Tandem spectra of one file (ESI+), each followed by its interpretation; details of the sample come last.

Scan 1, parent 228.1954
strong (>30%): 81.0703 [C6H9+] 83.0859 [C6H11+] 95.0858 [C7H11+] 109.1013 [C8H13+] 175.1478 [C13H19+] 193.1584 [C13H21O+]
medium (5-30%): 67.0548 [C5H7+] 69.0704 [C5H9+] 97.1014 [C7H13+] 133.1010 [C10H13+]
Annotation: Ion formula C13H26NO2+; adduct and structure open. Likely class: Fatty Acyls. Estimated probability 1.00. RT = 244 s

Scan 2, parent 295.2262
strong (>30%): 67.0548 [C5H7+] 81.0703 [C6H9+] 85.1016 [C6H13+] 93.0702 [C7H9+] 95.0858 [C7H11+] 109.1013 [C8H13+] 113.0962 [C7H13O+] 277.2157 [C18H29O2+] 279.2314 295.2261 [precursor]
Annotation: Ion formula C18H31O3+; adduct and structure open. Estimated probability 1.00. RT = 244 s

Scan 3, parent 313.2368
strong (>30%): 67.0549 [C5H7+] 81.0704 [C6H9+] 85.1016 [C6H13+] 93.0702 [C7H9+] 95.0859 [C7H11+] 109.1014 [C8H13+] 113.0962 [C7H13O+] 121.1011 [C9H13+] 277.2154 295.2264 [C18H31O3+]
Annotation: Ion formula C18H33O4+; adduct and structure open. Estimated probability 1.00. RT = 246 s

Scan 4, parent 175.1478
strong (>30%): 119.0855 [C9H11+] 133.1010 [C10H13+] 175.1479 [precursor]
medium (5-30%): 93.0702 [C7H9+] 95.0858 [C7H11+] 105.0701 [C8H9+] 106.9921 125.0023 147.1164 [C11H15+] 149.0230
Annotation: Ion formula C13H19+; adduct and structure open. May be an in-source fragment. Estimated probability 1.00. RT = 247 s

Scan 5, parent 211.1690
strong (>30%): 67.0548 [C5H7+] 69.0705 [C5H9+] 81.0704 [C6H9+] 83.0860 [C6H11+] 95.0859 [C7H11+] 109.1014 [C8H13+] 119.0856 175.1479 [C13H19+]
medium (5-30%): 55.0550 [C4H7+] 133.1010 [C10H13+]
Annotation: Ion formula C13H23O2+; adduct and structure open. Estimated probability 1.00. RT = 249 s

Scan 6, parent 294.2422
strong (>30%): 57.0706 [C4H9+] 71.0861 [C5H11+] 81.0704 [C6H9+] 85.0652 [C5H9O+] 93.0703 [C7H9+] 95.0859 [C7H11+] 107.0857 [C8H11+] 170.1173 [C9H16NO2+] 175.1479 [C13H19+] 277.2158 [C18H29O2+]
Annotation: Ion formula C18H32NO2+; adduct and structure open. Estimated probability 0.93. RT = 251 s

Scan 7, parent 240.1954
strong (>30%): 81.0703 [C6H9+] 95.0858 [C7H11+] 121.1012 [C9H13+]
medium (5-30%): 67.0548 [C5H7+] 93.0702 [C7H9+] 107.0857 [C8H11+] 109.1013 [C8H13+] 187.1478 [C14H19+] 223.1688 [C14H23O2+] 240.1953 [precursor]
Annotation: Ion formula C14H26NO2+; adduct and structure open. Estimated probability 0.99. RT = 254 s

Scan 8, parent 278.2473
strong (>30%): 67.0548 [C5H7+] 80.9484 81.0704 [C6H9+] 95.0859 [C7H11+] 107.0857 [C8H11+] 109.1013 [C8H13+] 121.1012 [C9H13+] 177.1633 [C13H21+] 243.2107 [C18H27+] 261.2208 [C18H29O+]
Annotation: Ion formula C18H32NO+; adduct and structure open. Estimated probability 0.96. RT = 256 s

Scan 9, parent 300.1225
strong (>30%): 268.0963 [C16H14NO3+] 286.1068 [C16H16NO4+]
medium (5-30%): 269.0997 287.1102
Annotation: Ion C17H18NO4+, likely [M+H]+ of C17H17NO4; structure open. Likely class: Coumarins and derivatives. Estimated probability 0.97. RT = 260 s.
Possible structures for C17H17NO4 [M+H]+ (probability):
- COC(=O)c1cc2cc3c4c(c2oc1=O)CCCN4CCC3 (in silico): 20%
- none of these: 80%

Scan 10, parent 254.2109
strong (>30%): 57.0706 [C4H9+] 69.0705 [C5H9+] 81.0703 [C6H9+] 83.0860 [C6H11+] 95.0859 [C7H11+] 109.1014 [C8H13+] 121.1012 [C9H13+] 137.0959 [C9H13O+] 212.2370 254.2110 [precursor]
Annotation: Ion formula C15H28NO2+; adduct and structure open. Estimated probability 1.00. RT = 260 s

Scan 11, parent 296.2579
strong (>30%): 57.0706 [C4H9+] 67.0548 [C5H7+] 69.0705 [C5H9+] 81.0703 [C6H9+] 95.0859 [C7H11+] 109.1013 [C8H13+] 127.1116 [C8H15O+] 135.1167 [C10H15+] 261.2209 [C18H29O+] 279.2315 [C18H31O2+]
Annotation: Ion formula C18H34NO2+; adduct and structure open. Estimated probability 0.99. RT = 262 s

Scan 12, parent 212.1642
strong (>30%): 172.1693
medium (5-30%): 67.0548 [C5H7+] 81.0704 [C6H9+] 83.0860 [C6H11+] 88.0761 93.0702 [C7H9+] 95.0859 [C7H11+] 121.1011 [C9H13+] 135.1167 [C10H15+] 149.1325 [C11H17+]
Annotation: Ion formula C12H22NO2+; adduct and structure open. Estimated probability 0.98. RT = 264 s

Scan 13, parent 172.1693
strong (>30%): 172.1693 [precursor]
medium (5-30%): 57.0706 [C4H9+] 67.0548 [C5H7+] 88.0761 [C4H10NO+] 102.0916 [C5H12NO+] 109.1013 [C8H13+]
weak (<5%): 74.0606 [C3H8NO+] 116.1071 [C6H14NO+] 150.0140 155.1065
Annotation: Ion formula C10H22NO+; adduct and structure open. Estimated probability 1.00. May be an in-source fragment of scan 12. RT = 264 s

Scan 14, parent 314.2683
strong (>30%): 57.0706 [C4H9+] 69.0705 [C5H9+] 81.0704 [C6H9+] 83.0860 [C6H11+] 85.1016 [C6H13+] 95.0859 [C7H11+] 97.1015 [C7H13+] 109.1013 [C8H13+] 121.1012 [C9H13+] 263.2365
Annotation: Ion formula C18H36NO3+; adduct and structure open. Estimated probability 1.00. RT = 266 s

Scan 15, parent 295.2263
strong (>30%): 67.0548 [C5H7+] 71.0861 [C5H11+] 81.0704 [C6H9+] 93.0702 [C7H9+] 95.0859 [C7H11+] 121.1012 [C9H13+] 277.2157 [C18H29O2+] 295.2261 [precursor]
medium (5-30%): 57.0706 [C4H9+] 109.1014 [C8H13+]
Annotation: Ion formula C18H31O3+; adduct and structure open. Estimated probability 1.00. RT = 266 s

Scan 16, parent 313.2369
strong (>30%): 57.0706 [C4H9+] 67.0548 [C5H7+] 81.0704 [C6H9+] 85.1016 [C6H13+] 95.0859 [C7H11+] 113.0962 [C7H13O+] 121.1012 [C9H13+] 179.1428 [C12H19O+] 277.2157 [C18H29O2+] 295.2263 [C18H31O3+]
Annotation: Ion formula C18H33O4+; adduct and structure open. Estimated probability 0.99. RT = 266 s

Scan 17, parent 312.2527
strong (>30%): 57.0706 [C4H9+] 179.1427 [C12H19O+] 277.2156 [C18H29O2+] 294.2421 [C18H32NO2+] 295.2263 [C18H31O3+]
medium (5-30%): 81.0703 [C6H9+] 85.1016 [C6H13+] 95.0858 [C7H11+] 109.1013 [C8H13+] 127.1116 [C8H15O+]
Annotation: Ion formula C18H34NO3+; adduct and structure open. Estimated probability 1.00. RT = 267 s

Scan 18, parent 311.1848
strong (>30%): 209.1169 [C12H17O3+] 237.1117 [C13H17O4+]
medium (5-30%): 57.0706 [C4H9+] 153.0544 [C8H9O3+] 210.1203 238.1150 255.1222 [C13H19O5+] 293.1740 311.1847 [precursor]
weak (<5%): 111.0441 [C6H7O2+]
Annotation: Best ion formula, uncertain: C17H27O5+. Estimated probability 0.89. RT = 271 s

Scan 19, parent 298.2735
strong (>30%): 57.0706 [C4H9+] 69.0705 [C5H9+] 71.0861 [C5H11+] 81.0704 [C6H9+] 83.0860 [C6H11+] 95.0858 [C7H11+] 97.1015 [C7H13+] 109.1013 [C8H13+] 149.0959 [C10H13O+] 245.2259 [C18H29+]
Annotation: Ion formula C18H36NO2+; adduct and structure open. Estimated probability 1.00. RT = 275 s

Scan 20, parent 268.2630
strong (>30%): 69.0705 [C5H9+] 83.0860 [C6H11+] 268.2631 [precursor]
medium (5-30%): 55.0550 [C4H7+] 57.0706 [C4H9+] 60.0451 [C2H6NO+] 81.0704 [C6H9+] 95.0859 [C7H11+] 97.1015 [C7H13+] 226.2525 [C15H32N+]
Annotation: Ion formula C17H34NO+; adduct and structure open. Estimated probability 0.99. RT = 276 s

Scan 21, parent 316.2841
strong (>30%): 57.0706 [C4H9+] 69.0705 [C5H9+] 81.0704 [C6H9+] 83.0860 [C6H11+] 95.0858 [C7H11+] 97.1015 [C7H13+] 109.1014 [C8H13+] 113.0599 [C6H9O2+] 245.2260 [C18H29+] 263.2368 [C18H31O+]
Annotation: Ion formula C18H38NO3+; adduct and structure open. Estimated probability 1.00. RT = 277 s

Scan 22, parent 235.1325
strong (>30%): 57.0706 [C4H9+] 179.0700 [C10H11O3+] 235.1324 [precursor]
medium (5-30%): 89.0600 107.0704 [C4H11O3+] 151.0753 [C9H11O2+] 161.0595 [C10H9O2+] 180.0732 189.1273 [C13H17O+] 217.1217 [C14H17O2+]
Annotation: Ion C14H19O3+, likely [M+H]+ of C14H18O3; structure open. Estimated probability 0.92. RT = 277 s.
Possible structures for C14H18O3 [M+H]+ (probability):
- 7-tert-butyl-5,8-dihydroxy-3,4-dihydro-2H-naphthalen-1-one, CC(C)(C)c1cc(O)c2c(c1O)C(=O)CCC2: 9%
- 1-(3-acetyl-5-tert-butyl-2-hydroxyphenyl)ethanone, CC(=O)c1cc(C(C)(C)C)cc(C(C)=O)c1O: 4%
- CC(C)(C)c1cc(C(=O)O)c(O)c2c1CCC2: 4%
- none of these: 83%

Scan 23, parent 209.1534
strong (>30%): 209.1533 [precursor]
medium (5-30%): 57.0706 [C4H9+] 80.9483 95.0858 [C7H11+] 109.1012 [C8H13+] 125.0961 [C8H13O+] 135.1168 [C10H15+] 153.1272 [C10H17O+] 193.1224 [C12H17O2+]
weak (<5%): 121.1013 [C9H13+]
Annotation: Ion formula C13H21O2+; adduct and structure open. Estimated probability 1.00. RT = 278 s

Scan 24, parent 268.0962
strong (>30%): 268.0964 [precursor]
medium (5-30%): 212.1067 [C14H14NO+]
weak (<5%): 69.0705 81.0704 [C6H9+] 95.0858 109.1014 184.1119 [C13H14N+] 213.1100 240.1016 [C15H14NO2+] 251.2004
Annotation: Ion formula C16H14NO3+; adduct and structure open. Likely class: Coumarins and derivatives. Estimated probability 0.99. RT = 280 s

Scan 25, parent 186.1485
strong (>30%): 67.0548 [C5H7+] 81.0704 [C6H9+] 84.9601 85.0652 [C5H9O+] 116.1072 [C6H14NO+] 116.9517 119.9752 123.1169 [C9H15+] 133.1010 [C10H13+] 170.1174 [C9H16NO2+]
Annotation: Ion formula C10H20NO2+; adduct and structure open. Estimated probability 0.99. RT = 281 s.
Possible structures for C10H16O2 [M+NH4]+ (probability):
- Massoia lactone, CCCCCC1CC=CC(=O)O1: 25%
- 2-(3-methylbutyl)-2,5-dihydropyran-6-one, CC(C)CCC1C=CCC(=O)O1: 6%
- UNII-X12NB2ST6R, CCC=CCCC1CCC(=O)O1: 4%
- CC1CCC2C1C(=O)OC2(C)C: 4%
- 3-ethyl-3a,4,5,6,7,7a-hexahydro-3H-1-benzofuran-2-one, CCC1C(=O)OC2CCCCC21: 3%
- none of these: 58%

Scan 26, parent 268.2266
strong (>30%): 71.0861 [C5H11+] 95.0858 [C7H11+] 99.0807 [C6H11O+] 135.1167 [C10H15+] 141.0908 [C8H13O2+] 251.2001 [C16H27O2+]
medium (5-30%): 81.0703 [C6H9+] 109.1013 [C8H13+] 153.1272 [C10H17O+] 268.2266 [precursor]
Annotation: Ion formula C16H30NO2+; adduct and structure open. Estimated probability 0.96. RT = 282 s

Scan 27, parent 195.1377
strong (>30%): 57.0706 [C4H9+] 139.0751 [C8H11O2+] 195.1376 [precursor]
medium (5-30%): 81.0703 [C6H9+] 113.9640 125.9642 131.9506 140.0786 149.9614 172.9774
Annotation: Ion C12H19O2+, likely [M+H]+ of C12H18O2; structure open. Estimated probability 0.92. RT = 283 s

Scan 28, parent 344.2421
strong (>30%): 158.1172 [C8H16NO2+] 170.1172 [C9H16NO2+]
medium (5-30%): 81.0703 [C6H9+] 83.0860 [C6H11+] 95.0858 [C7H11+] 97.1014 [C7H13+] 107.0857 [C8H11+] 125.0961 [C8H13O+] 135.0803 [C9H11O+] 152.1067 [C9H14NO+]
Annotation: Ion formula C18H34NO5+; adduct and structure open. Estimated probability 0.98. RT = 285 s

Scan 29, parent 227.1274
strong (>30%): 55.0550 [C4H7+] 83.0860 [C6H11+]
medium (5-30%): 55.0186 [C3H3O+] 73.0290 [C3H5O2+] 84.0893
weak (<5%): 56.0583 90.9770 95.0858 109.1013
Annotation: Ion C12H19O4+, likely [M+H]+ of C12H18O4; structure open. Estimated probability 0.98. RT = 287 s.
Possible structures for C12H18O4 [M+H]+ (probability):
- 1,6-Bis(acryloyloxy)hexane, C=CC(=O)OCCCCCCOC(=O)C=C: 49%
- (3-methyl-5-prop-2-enoyloxypentyl) prop-2-enoate, C=CC(=O)OCCC(C)CCOC(=O)C=C: 7%
- 2-prop-2-enoyloxyhexyl prop-2-enoate, C=CC(=O)OCC(CCCC)OC(=O)C=C: 4%
- 5-prop-2-enoyloxyhexyl prop-2-enoate, C=CC(=O)OCCCCC(C)OC(=O)C=C: 4%
- none of these: 36%

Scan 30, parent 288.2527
strong (>30%): 88.0761 [C4H10NO+] 106.0865 [C4H12NO2+]
medium (5-30%): 70.0657 [C4H8N+] 227.2002 [C14H27O2+] 288.2528 [precursor]
weak (<5%): 90.9770 95.0859 [C7H11+] 107.0898 228.2037 270.2422 [C16H32NO2+]
Annotation: Putatively Lauryl diethanolamide (C16H33NO3, [M+H]+): CCCCCCCCCCCC(=O)N(CCO)CCO Chain, branch and double-bond positions are not determined. Belongs to Fatty Acyls. RT = 287 s

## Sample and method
Mass spectrometer: Q Exactive
Study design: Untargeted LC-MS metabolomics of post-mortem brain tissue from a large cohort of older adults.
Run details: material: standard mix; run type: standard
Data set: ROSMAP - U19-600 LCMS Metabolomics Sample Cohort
Tags: brain
MassIVE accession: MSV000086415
